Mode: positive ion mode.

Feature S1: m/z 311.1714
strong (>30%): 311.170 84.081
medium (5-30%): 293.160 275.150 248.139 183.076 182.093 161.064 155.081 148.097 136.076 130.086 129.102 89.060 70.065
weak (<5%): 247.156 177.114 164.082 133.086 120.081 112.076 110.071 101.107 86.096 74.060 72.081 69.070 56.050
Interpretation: Tentative composition C14H23N4O4+. tR 1.5 min.
Fragment ions: 311.170 C14H23N4O4+ (precursor); 293.160 C14H21N4O3+ (loss of H2O); 275.150 C14H19N4O2+ (loss of 2 H2O); 248.139 C13H18N3O2+ (loss of CH5NO2); 247.156 C13H19N4O+ (loss of CH2O2 + H2O); 183.076 C8H11N2O3+ (loss of C6H12N2O); 182.093 C8H12N3O2+ (loss of C6H11NO2); 155.081 C7H11N2O2+ (loss of C7H12N2O2); 148.097 C6H14NO3+ (loss of C8H9N3O); 136.076 C8H10NO+ (loss of C6H13N3O3); 130.086 C6H12NO2+ (loss of C8H11N3O2); 129.102 C6H13N2O+ (loss of C8H10N2O3); 112.076 C6H10NO+ (loss of C8H13N3O3); 110.071 C5H8N3+; 86.096 C5H12N+; 84.081 C5H10N+; 74.060 C3H8NO+; 72.081 C4H10N+; 70.065 C4H8N+

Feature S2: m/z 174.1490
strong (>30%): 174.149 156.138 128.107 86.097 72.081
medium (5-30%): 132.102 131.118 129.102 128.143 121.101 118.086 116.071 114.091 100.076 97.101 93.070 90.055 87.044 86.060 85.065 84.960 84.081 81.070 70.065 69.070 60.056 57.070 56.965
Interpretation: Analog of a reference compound (CCCC(=O)NCCCCCN); mass difference +0.9840, +O -HN. Likely C9H19NO2, observed as [M+H]+. The scaffold is a hypothesis. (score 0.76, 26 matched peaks). tR 1.6 min.
Fragment ions: 174.149 C9H20NO2+ (precursor); 156.138 C9H18NO+ (loss of H2O); 132.102 C6H14NO2+ (loss of C3H6); 128.107 C7H14NO+ (loss of C2H6O); 116.071 C5H10NO2+ (loss of C4H10); 114.091 C6H12NO+ (loss of C3H8O); 100.076 C5H10NO+ (loss of C4H10O); 87.044 C4H7O2+ (loss of C5H13N); 86.097 C5H12N+ (loss of C4H8O2); 86.060 C4H8NO+ (loss of C5H12O); 85.065 C5H9O+ (loss of C4H11NO); 84.081 C5H10N+ (loss of C4H10O2); 72.081 C4H10N+ (loss of C5H10O2); 70.065 C4H8N+ (loss of C5H12O2); 69.070 C5H9+ (loss of C4H11NO2); 57.070 C4H9+ (loss of C5H11NO2)

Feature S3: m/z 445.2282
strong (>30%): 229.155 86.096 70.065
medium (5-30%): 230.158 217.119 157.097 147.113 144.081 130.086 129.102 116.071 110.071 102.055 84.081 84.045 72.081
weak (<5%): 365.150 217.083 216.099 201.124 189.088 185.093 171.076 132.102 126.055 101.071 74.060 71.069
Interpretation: Likely formula C19H32N4O8 ([M+H]+, ion C19H33N4O8+). tR 1.6 min.
Fragment ions: 229.155 C11H21N2O3+; 217.119 C9H17N2O4+; 216.099 C8H14N3O4+; 201.124 C9H17N2O3+; 189.088 C7H13N2O4+; 185.093 C8H13N2O3+; 157.097 C7H13N2O2+; 147.113 C6H15N2O2+; 144.081 C10H10N+; 130.086 C6H12NO2+; 129.102 C6H13N2O+; 126.055 C6H8NO2+; 116.071 C5H10NO2+; 110.071 C5H8N3+; 102.055 C4H8NO2+; 86.096 C5H12N+; 84.081 C5H10N+; 84.045 C4H6NO+; 74.060 C3H8NO+; 72.081 C4H10N+; 70.065 C4H8N+

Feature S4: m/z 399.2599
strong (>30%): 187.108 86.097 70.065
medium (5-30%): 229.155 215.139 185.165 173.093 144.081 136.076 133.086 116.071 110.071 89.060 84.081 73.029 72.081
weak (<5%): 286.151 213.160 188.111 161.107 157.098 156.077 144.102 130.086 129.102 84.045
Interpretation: Likely formula C19H34N4O5 ([M+H]+, ion C19H35N4O5+). Likely class: Polypeptides. tR 1.7 min.
Ranked candidates for C19H34N4O5 [M+H]+: CC(C)CC(N)C(=O)NC(C(=O)N1CCCC1C(=O)NC(C)C(=O)O)C(C)C (in silico): 0.06; CCC(C)C(N)C(=O)NC(C(=O)N1CCCC1C(=O)NC(C)C(=O)O)C(C)C (in silico): 0.04; CCC(C)C(NC(=O)C(N)C(C)C)C(=O)N1CCCC1C(=O)NC(C)C(=O)O (in silico): 0.04; none of these: 0.86
Fragment ions: 229.155 C11H21N2O3+ (loss of C8H14N2O2); 215.139 C10H19N2O3+ (loss of C9H16N2O2); 187.108 C8H15N2O3+; 185.165 C10H21N2O+; 173.093 C7H13N2O3+; 156.077 C6H10N3O2+; 144.081 C10H10N+; 136.076 C8H10NO+; 129.102 C6H13N2O+; 116.071 C5H10NO2+; 110.071 C5H8N3+; 86.097 C5H12N+; 84.081 C5H10N+; 73.029 C3H5O2+; 72.081 C4H10N+; 70.065 C4H8N+

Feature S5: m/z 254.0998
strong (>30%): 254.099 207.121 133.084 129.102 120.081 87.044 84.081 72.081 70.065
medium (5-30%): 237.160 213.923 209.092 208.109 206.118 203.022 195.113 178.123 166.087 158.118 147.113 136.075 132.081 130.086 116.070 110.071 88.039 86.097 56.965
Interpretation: Likely formula C10H17NO5 ([M+Na]+, ion C10H17NNaO5+). Likely class: Carboxylic acids and derivatives. This ion alone may not settle the call. tR 1.7 min.
Fragment ions: 254.099 C10H17NNaO5+ (precursor); 166.087 C9H12NO2+ (loss of CH5NaO3); 158.118 C8H16NO2+ (loss of C2HNaO3); 136.075 C8H10NO+ (loss of C2H7NaO4); 132.081 C9H10N+ (loss of CH7NaO5); 130.086 C6H12NO2+ (loss of C4H5NaO3); 120.081 C8H10N+ (loss of C2H7NaO5); 116.070 C5H10NO2+ (loss of C5H7NaO3); 88.039 C3H6NO2+ (loss of C7H11NaO3); 87.044 C4H7O2+ (loss of C6H10NNaO3); 86.097 C5H12N+ (loss of C5H5NaO5); 84.081 C5H10N+ (loss of C5H7NaO5); 72.081 C4H10N+ (loss of C6H7NaO5); 70.065 C4H8N+ (loss of C6H9NaO5)

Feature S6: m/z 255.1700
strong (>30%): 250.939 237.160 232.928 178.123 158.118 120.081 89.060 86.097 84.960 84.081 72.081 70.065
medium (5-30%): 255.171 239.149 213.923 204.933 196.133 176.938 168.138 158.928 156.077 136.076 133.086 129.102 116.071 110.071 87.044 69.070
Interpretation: Tentative composition C13H23N2O3+. tR 1.7 min.
Fragment ions: 255.171 C13H23N2O3+ (precursor); 237.160 C13H21N2O2+ (loss of H2O); 196.133 C11H18NO2+ (loss of C2H5NO); 178.123 C11H16NO+ (loss of C2H7NO2); 168.138 C10H18NO+ (loss of C3H5NO2); 158.118 C8H16NO2+ (loss of C5H7NO); 136.076 C8H10NO+ (loss of C5H13NO2); 129.102 C6H13N2O+ (loss of C7H10O2); 120.081 C8H10N+ (loss of C5H13NO3); 116.071 C5H10NO2+ (loss of C8H13NO); 87.044 C4H7O2+ (loss of C9H16N2O); 86.097 C5H12N+ (loss of C8H11NO3); 84.081 C5H10N+ (loss of C8H13NO3); 72.081 C4H10N+ (loss of C9H13NO3); 70.065 C4H8N+ (loss of C9H15NO3); 69.070 C5H9+ (loss of C8H14N2O3)

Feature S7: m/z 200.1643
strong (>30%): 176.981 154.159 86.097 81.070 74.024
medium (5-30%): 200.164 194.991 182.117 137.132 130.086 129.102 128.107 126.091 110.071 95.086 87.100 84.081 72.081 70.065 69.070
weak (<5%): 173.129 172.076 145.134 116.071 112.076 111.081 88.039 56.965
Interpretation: Likely formula C11H21NO2 ([M+H]+, ion C11H22NO2+). tR 1.7 min.
Ranked candidates for C11H21NO2 [M+H]+: 2-aminoundec-5-enoic acid, CCCCCC=CCCC(N)C(=O)O: 0.11; CC(C)=CCCC(C)CC(N)C(=O)O (in silico): 0.06; none of these: 0.83
Fragment ions: 200.164 C11H22NO2+ (precursor); 154.159 C10H20N+ (loss of CH2O2); 137.132 C10H17+ (loss of CH5NO2); 130.086 C6H12NO2+ (loss of C5H10); 128.107 C7H14NO+ (loss of C4H8O); 126.091 C7H12NO+ (loss of C4H10O); 116.071 C5H10NO2+ (loss of C6H12); 112.076 C6H10NO+ (loss of C5H12O); 111.081 C7H11O+ (loss of C4H11NO); 95.086 C7H11+ (loss of C4H11NO2); 88.039 C3H6NO2+ (loss of C8H16); 86.097 C5H12N+ (loss of C6H10O2); 84.081 C5H10N+ (loss of C6H12O2); 81.070 C6H9+ (loss of C5H13NO2); 74.024 C2H4NO2+ (loss of C9H18); 72.081 C4H10N+ (loss of C7H12O2); 70.065 C4H8N+ (loss of C7H14O2); 69.070 C5H9+ (loss of C6H13NO2)

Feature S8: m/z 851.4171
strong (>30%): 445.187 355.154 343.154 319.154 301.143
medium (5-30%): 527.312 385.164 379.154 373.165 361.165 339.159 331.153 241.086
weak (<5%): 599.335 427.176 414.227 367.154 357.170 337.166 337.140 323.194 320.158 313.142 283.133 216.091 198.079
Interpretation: Not annotated. tR 1.8 min.

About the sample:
Source: Homo sapiens
Acquired on: Q Exactive
Study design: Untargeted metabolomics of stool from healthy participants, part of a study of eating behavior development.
Extract: ethanol-water (9:1)
Material: stool
Clinical group: healthy
Method: C18 RP-UHPLC, Q Exactive, positive mode
Title: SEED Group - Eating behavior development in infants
Tags: Metabolomics
Repository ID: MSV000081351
